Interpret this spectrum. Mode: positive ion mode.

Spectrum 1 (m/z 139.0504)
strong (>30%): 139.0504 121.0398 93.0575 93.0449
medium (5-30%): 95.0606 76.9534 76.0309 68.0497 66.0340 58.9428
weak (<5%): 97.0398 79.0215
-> Formula C6H6N2O2, ion [M+H]+. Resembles Urocanic acid (O=C(O)C=Cc1cnc[nH]1) but not peak for peak; possibly an isomer. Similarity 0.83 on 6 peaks. Elutes at 2.1 min.
Annotated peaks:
- 139.0504 C6H7N2O2+ precursor
- 121.0398 C6H5N2O+ (H2O lost)
- 97.0398 C4H5N2O+ (C2H2O lost)
- 95.0606 C5H7N2+ (CO2 lost)
- 93.0449 C5H5N2+ (CH2O2 lost)
- 68.0497 C4H6N+ (C2HNO2 lost)
- 66.0340 C4H4N+ (C2H3NO2 lost)

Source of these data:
Species: Mus musculus
Mass spectrometer: Orbitrap ID-X
Preparation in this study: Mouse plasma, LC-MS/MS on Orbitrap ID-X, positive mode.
Sample: material: plasma; method: positive mode, Orbitrap ID-X; treatment: Bothrops atrox venom; time: 24 h
Study: Snake Metabolomics bothrops Daboia
MassIVE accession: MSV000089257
